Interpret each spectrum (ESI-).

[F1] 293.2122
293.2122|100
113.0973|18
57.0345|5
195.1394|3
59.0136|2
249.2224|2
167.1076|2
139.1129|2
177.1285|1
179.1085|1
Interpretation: Tentative: FA 18:3;O (C18H30O3, [M-H]-). CE 27.5.
Peaks: 57.0345 = C3H5O-; 59.0136 = C2H3O2-; 113.0973 = C7H13O-; 139.1129 = C9H15O-; 167.1076 = C10H15O2-; 177.1285 = C12H17O-; 179.1085 = C11H15O2-; 195.1394 = C12H19O2-; 249.2224 = C17H29O-; 293.2122 = C18H29O3- (precursor)

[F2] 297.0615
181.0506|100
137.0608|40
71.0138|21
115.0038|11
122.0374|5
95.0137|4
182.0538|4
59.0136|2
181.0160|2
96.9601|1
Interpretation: Ion C13H13O8-, likely [M-H]- of C13H14O8; structure open. Class: Benzene and substituted derivatives. CE 27.5.
Structure candidates for C13H14O8 [M-H]-, most likely first: COc1ccc(C(=O)OC(CC(=O)O)C(=O)O)cc1OC (in silico): 0.17; not listed: 0.83
Peaks: 71.0138 = C3H3O2-; 95.0137 = C5H3O2-; 115.0038 = C4H3O4-; 137.0608 = C8H9O2-; 181.0506 = C9H9O4-

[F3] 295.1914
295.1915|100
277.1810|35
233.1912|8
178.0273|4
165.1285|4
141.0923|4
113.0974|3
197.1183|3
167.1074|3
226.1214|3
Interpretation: Ion C17H27O4-, likely [M-H]- of C17H28O4; structure open. CE 27.5.
Peaks: 113.0974 = C7H13O-; 141.0923 = C8H13O2-; 165.1285 = C11H17O-; 167.1074 = C10H15O2-; 197.1183 = C11H17O3-; 233.1912 = C16H25O-; 277.1810 = C17H25O3-; 295.1915 = C17H27O4- (precursor)

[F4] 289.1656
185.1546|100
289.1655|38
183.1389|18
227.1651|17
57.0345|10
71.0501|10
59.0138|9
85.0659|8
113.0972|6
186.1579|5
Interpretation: Ion C14H25O6-, likely [M-H]- of C14H26O6; structure open. CE 27.5.
Peaks: 57.0345 = C3H5O-; 59.0138 = C2H3O2-; 71.0501 = C4H7O-; 85.0659 = C5H9O-; 113.0972 = C7H13O-; 183.1389 = C11H19O2-; 185.1546 = C11H21O2-; 227.1651 = C13H23O3-; 289.1655 = C14H25O6- (precursor)

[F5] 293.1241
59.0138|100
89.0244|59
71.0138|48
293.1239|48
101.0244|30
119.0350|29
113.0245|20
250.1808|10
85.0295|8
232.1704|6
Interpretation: Ion formula C12H21O8-; adduct and structure open. CE 27.5.
Peaks: 59.0138 = C2H3O2-; 71.0138 = C3H3O2-; 85.0295 = C4H5O2-; 89.0244 = C3H5O3-; 101.0244 = C4H5O3-; 113.0245 = C5H5O3-; 119.0350 = C4H7O4-; 293.1239 = C12H21O8- (precursor)

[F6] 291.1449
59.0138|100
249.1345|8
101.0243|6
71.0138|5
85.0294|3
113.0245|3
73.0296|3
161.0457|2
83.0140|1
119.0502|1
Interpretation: Ion formula C13H23O7-; adduct and structure open. CE 27.5.
Peaks: 59.0138 = C2H3O2-; 71.0138 = C3H3O2-; 101.0243 = C4H5O3-; 249.1345 = C11H21O6-

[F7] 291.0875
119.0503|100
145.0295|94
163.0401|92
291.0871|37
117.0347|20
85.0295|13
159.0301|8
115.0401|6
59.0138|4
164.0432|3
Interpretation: Ion C15H15O6-, likely [M-H]- of C15H16O6; structure open. Class: Cinnamic acids and derivatives. CE 27.5.
Peaks: 85.0295 = C4H5O2-; 115.0401 = C5H7O3-; 117.0347 = C8H5O-; 119.0503 = C8H7O-; 145.0295 = C9H5O2-; 159.0301 = C6H7O5-; 163.0401 = C9H7O3-; 291.0871 = C15H15O6- (precursor)

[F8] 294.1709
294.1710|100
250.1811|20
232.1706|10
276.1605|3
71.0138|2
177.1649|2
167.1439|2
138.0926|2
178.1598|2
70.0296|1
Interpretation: Ion C16H24NO4-, likely [M-H]- of C16H25NO4; structure open. CE 27.5.
Peaks: 70.0296 = C3H4NO-; 71.0138 = C3H3O2-; 138.0926 = C8H12NO-; 167.1439 = C11H19O-; 177.1649 = C13H21-; 178.1598 = C12H20N-; 232.1706 = C15H22NO-; 250.1811 = C15H24NO2-; 276.1605 = C16H22NO3-; 294.1710 = C16H24NO4- (precursor)

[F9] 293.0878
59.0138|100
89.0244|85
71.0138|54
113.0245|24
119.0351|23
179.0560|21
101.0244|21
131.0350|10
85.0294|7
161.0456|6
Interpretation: Ion formula C11H17O9-; adduct and structure open. Class: Organooxygen compounds. CE 27.5.
Peaks: 59.0138 = C2H3O2-; 71.0138 = C3H3O2-; 85.0294 = C4H5O2-; 89.0244 = C3H5O3-; 101.0244 = C4H5O3-; 113.0245 = C5H5O3-; 119.0351 = C4H7O4-; 131.0350 = C5H7O4-; 161.0456 = C6H9O5-; 179.0560 = C6H11O6-

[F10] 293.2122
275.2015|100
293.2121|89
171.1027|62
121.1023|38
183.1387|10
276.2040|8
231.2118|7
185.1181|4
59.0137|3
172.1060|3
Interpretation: [M-H]- of FA 18:3;O, C18H30O3; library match, given at the level the spectrum supports. The places of the oxygens and of any double bond are not determined. Compound class: fatty acid. CE 27.5.
Peaks: 59.0137 = C2H3O2-; 121.1023 = C9H13-; 171.1027 = C9H15O3-; 185.1181 = C10H17O3-; 231.2118 = C17H27-; 275.2015 = C18H27O2-; 293.2121 = C18H29O3- (precursor)

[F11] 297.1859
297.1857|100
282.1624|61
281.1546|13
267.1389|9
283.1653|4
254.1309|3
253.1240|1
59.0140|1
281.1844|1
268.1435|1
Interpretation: Ion C20H25O2-, likely [M-H]- of C20H26O2; structure open. CE 27.5.
Peaks: 267.1389 = C18H19O2-; 281.1546 = C19H21O2-; 282.1624 = C19H22O2-•; 297.1857 = C20H25O2- (precursor)

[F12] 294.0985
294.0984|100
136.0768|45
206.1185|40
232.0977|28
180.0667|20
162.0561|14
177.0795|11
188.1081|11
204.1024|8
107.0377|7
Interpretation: Ion C14H16NO6-, likely [M-H]- of C14H17NO6; structure open. CE 27.5.
Peaks: 107.0377 = C6H5NO-•; 136.0768 = C8H10NO-; 162.0561 = C9H8NO2-; 177.0795 = C10H11NO2-•; 180.0667 = C9H10NO3-; 188.1081 = C12H14NO-; 204.1024 = C12H14NO2-; 206.1185 = C12H16NO2-; 232.0977 = C13H14NO3-; 294.0984 = C14H16NO6- (precursor)

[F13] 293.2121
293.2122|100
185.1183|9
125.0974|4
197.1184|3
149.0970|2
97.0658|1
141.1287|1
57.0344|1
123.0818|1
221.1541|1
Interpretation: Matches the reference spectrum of FA 18:3;O: C18H30O3, ion [M-H]-. (fatty acid). CE 27.5.
Peaks: 125.0974 = C8H13O-; 141.1287 = C9H17O-; 149.0970 = C10H13O-; 185.1183 = C10H17O3-; 197.1184 = C11H17O3-; 221.1541 = C14H21O2-; 293.2122 = C18H29O3- (precursor)

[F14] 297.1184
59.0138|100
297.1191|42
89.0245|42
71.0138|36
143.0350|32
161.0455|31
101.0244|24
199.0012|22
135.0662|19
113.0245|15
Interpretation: Ion formula C11H21O9-; adduct and structure open. CE 27.5.
Peaks: 59.0138 = C2H3O2-; 71.0138 = C3H3O2-; 89.0245 = C3H5O3-; 101.0244 = C4H5O3-; 113.0245 = C5H5O3-; 135.0662 = C5H11O4-; 143.0350 = C6H7O4-; 161.0455 = C6H9O5-; 297.1191 = C11H21O9- (precursor)

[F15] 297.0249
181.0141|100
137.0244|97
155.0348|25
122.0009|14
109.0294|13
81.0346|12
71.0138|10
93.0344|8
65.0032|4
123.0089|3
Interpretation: Ion C12H9O9-, likely [M-H]- of C12H10O9; structure open. CE 27.5.
Peaks: 65.0032 = C4HO-; 71.0138 = C3H3O2-; 81.0346 = C5H5O-; 93.0344 = C6H5O-; 109.0294 = C6H5O2-; 137.0244 = C7H5O3-; 181.0141 = C8H5O5-

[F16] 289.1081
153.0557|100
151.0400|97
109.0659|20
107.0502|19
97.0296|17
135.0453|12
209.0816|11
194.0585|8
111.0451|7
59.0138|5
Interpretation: Ion C16H17O5-, likely [M-H]- of C16H18O5; structure open. CE 27.5.
Peaks: 59.0138 = C2H3O2-; 97.0296 = C5H5O2-; 107.0502 = C7H7O-; 109.0659 = C7H9O-; 111.0451 = C6H7O2-; 135.0453 = C8H7O2-; 151.0400 = C8H7O3-; 153.0557 = C8H9O3-; 209.0816 = C11H13O4-

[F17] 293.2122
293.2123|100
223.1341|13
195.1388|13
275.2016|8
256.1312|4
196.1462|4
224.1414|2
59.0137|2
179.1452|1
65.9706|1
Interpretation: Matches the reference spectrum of FA 18:3;O: C18H30O3, ion [M-H]-. Class: fatty acid. CE 27.5.
Peaks: 59.0137 = C2H3O2-; 179.1452 = C12H19O-; 195.1388 = C12H19O2-; 223.1341 = C13H19O3-; 275.2016 = C18H27O2-; 293.2123 = C18H29O3- (precursor)

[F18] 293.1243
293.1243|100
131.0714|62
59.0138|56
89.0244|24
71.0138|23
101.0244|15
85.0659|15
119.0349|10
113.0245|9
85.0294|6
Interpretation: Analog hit: 2-methylidene-4-[(2R,3R,4S,5S,6R)-3,4,5-trihydroxy-6-(hydroxymethyl)oxan-2-yl]oxybutanoic acid | C=C(CCOC1OC(CO)C(O)C(O)C1O)C(=O)O | [M-H]- | delta +16.0313 | +CH4. That gives C12H22O8 ([M-H]-). Treat the relationship as a lead only. CE 27.5.
Peaks: 59.0138 = C2H3O2-; 71.0138 = C3H3O2-; 85.0294 = C4H5O2-; 89.0244 = C3H5O3-; 101.0244 = C4H5O3-; 113.0245 = C5H5O3-; 119.0349 = C4H7O4-; 131.0714 = C6H11O3-; 293.1243 = C12H21O8- (precursor)

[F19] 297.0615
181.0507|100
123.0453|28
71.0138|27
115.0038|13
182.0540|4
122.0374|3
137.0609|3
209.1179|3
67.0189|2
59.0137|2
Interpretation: Ion C13H13O8-, likely [M-H]- of C13H14O8; structure open. CE 27.5.
Structure candidates for C13H14O8 [M-H]-, most likely first: COc1ccc(C(=O)OC(CC(=O)O)C(=O)O)cc1OC (in silico): 0.17; not listed: 0.83
Peaks: 71.0138 = C3H3O2-; 115.0038 = C4H3O4-; 123.0453 = C7H7O2-; 181.0507 = C9H9O4-

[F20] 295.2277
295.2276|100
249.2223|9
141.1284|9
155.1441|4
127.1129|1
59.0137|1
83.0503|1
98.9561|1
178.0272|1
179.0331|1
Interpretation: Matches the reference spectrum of FA 18:2;O: C18H32O3, ion [M-H]-. The places of the oxygens and of any double bond are not determined. Belongs to fatty acid. CE 27.5.
Peaks: 127.1129 = C8H15O-; 141.1284 = C9H17O-; 155.1441 = C10H19O-; 249.2223 = C17H29O-; 295.2276 = C18H31O3- (precursor)

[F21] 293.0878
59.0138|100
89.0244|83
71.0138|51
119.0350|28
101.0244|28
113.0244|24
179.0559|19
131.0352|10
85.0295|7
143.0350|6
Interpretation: Ion C11H17O9-, likely [M-H]- of C11H18O9; structure open. Class: Organooxygen compounds. CE 27.5.
Peaks: 59.0138 = C2H3O2-; 71.0138 = C3H3O2-; 85.0295 = C4H5O2-; 89.0244 = C3H5O3-; 101.0244 = C4H5O3-; 113.0244 = C5H5O3-; 119.0350 = C4H7O4-; 131.0352 = C5H7O4-; 143.0350 = C6H7O4-; 179.0559 = C6H11O6-

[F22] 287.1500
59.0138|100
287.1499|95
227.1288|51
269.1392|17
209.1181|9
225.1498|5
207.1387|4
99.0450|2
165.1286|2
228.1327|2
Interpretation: Ion formula C14H23O6-; adduct and structure open. CE 27.5.
Peaks: 59.0138 = C2H3O2-; 209.1181 = C12H17O3-; 225.1498 = C13H21O3-; 227.1288 = C12H19O4-; 269.1392 = C14H21O5-; 287.1499 = C14H23O6- (precursor)

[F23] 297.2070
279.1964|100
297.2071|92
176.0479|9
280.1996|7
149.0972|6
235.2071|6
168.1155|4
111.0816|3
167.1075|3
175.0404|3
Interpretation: Ion formula C17H29O4-; adduct and structure open. CE 27.5.
Peaks: 149.0972 = C10H13O-; 235.2071 = C16H27O-; 279.1964 = C17H27O3-; 297.2071 = C17H29O4- (precursor)

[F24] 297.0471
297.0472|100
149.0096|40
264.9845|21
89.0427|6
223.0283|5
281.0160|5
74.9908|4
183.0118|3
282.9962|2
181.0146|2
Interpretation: Unknown. CE 27.5.

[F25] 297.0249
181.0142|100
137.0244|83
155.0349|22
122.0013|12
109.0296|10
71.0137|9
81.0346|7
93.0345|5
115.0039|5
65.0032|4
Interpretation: Ion C12H9O9-, likely [M-H]- of C12H10O9; structure open. CE 27.5.
Peaks: 65.0032 = C4HO-; 71.0137 = C3H3O2-; 81.0346 = C5H5O-; 93.0345 = C6H5O-; 109.0296 = C6H5O2-; 115.0039 = C4H3O4-; 137.0244 = C7H5O3-; 181.0142 = C8H5O5-

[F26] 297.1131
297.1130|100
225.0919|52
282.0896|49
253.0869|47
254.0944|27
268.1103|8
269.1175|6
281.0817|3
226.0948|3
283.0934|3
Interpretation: Ion C18H17O4-, likely [M-H]- of C18H18O4; structure open. CE 27.5.
Peaks: 225.0919 = C15H13O2-; 253.0869 = C16H13O3-; 254.0944 = C16H14O3-•; 268.1103 = C17H16O3-•; 269.1175 = C17H17O3-; 281.0817 = C17H13O4-; 282.0896 = C17H14O4-•; 297.1130 = C18H17O4- (precursor)

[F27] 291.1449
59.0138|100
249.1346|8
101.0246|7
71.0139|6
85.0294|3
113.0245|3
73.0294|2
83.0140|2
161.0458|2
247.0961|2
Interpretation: Ion formula C13H23O7-; adduct and structure open. Class: Fatty Acyls. CE 27.5.
Peaks: 59.0138 = C2H3O2-; 71.0139 = C3H3O2-; 101.0246 = C4H5O3-; 249.1346 = C11H21O6-

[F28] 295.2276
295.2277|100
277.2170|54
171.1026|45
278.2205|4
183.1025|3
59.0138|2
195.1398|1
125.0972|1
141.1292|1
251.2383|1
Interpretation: [M-H]- of FA 18:2;O, C18H32O3; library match, given at the level the spectrum supports. CE 27.5.
Peaks: 59.0138 = C2H3O2-; 125.0972 = C8H13O-; 171.1026 = C9H15O3-; 251.2383 = C17H31O-; 277.2170 = C18H29O2-; 295.2277 = C18H31O3- (precursor)

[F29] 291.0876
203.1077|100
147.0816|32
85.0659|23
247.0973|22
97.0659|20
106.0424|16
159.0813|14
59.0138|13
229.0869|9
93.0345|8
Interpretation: Ion C15H15O6-, likely [M-H]- of C15H16O6; structure open. CE 27.5.
Peaks: 59.0138 = C2H3O2-; 85.0659 = C5H9O-; 93.0345 = C6H5O-; 97.0659 = C6H9O-; 106.0424 = C7H6O-•; 147.0816 = C10H11O-; 159.0813 = C11H11O-; 203.1077 = C13H15O2-; 229.0869 = C14H13O3-; 247.0973 = C14H15O4-

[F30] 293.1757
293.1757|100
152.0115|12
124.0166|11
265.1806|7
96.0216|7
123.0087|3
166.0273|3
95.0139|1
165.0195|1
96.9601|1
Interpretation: Neutral formula C17H26O4 ([M-H]-); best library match Embelin, SMILES CCCCCCCCCCCC1=C(O)C(=O)C=C(O)C1=O. Chain isomers are possible. CE 27.5.
Peaks: 95.0139 = C5H3O2-; 96.0216 = C5H4O2-•; 124.0166 = C6H4O3-•; 152.0115 = C7H4O4-•; 165.0195 = C8H5O4-; 166.0273 = C8H6O4-•; 265.1806 = C16H25O3-; 293.1757 = C17H25O4- (precursor)

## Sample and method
Organism listed for the study: Stemona japonica
MS platform: Q Exactive
Title: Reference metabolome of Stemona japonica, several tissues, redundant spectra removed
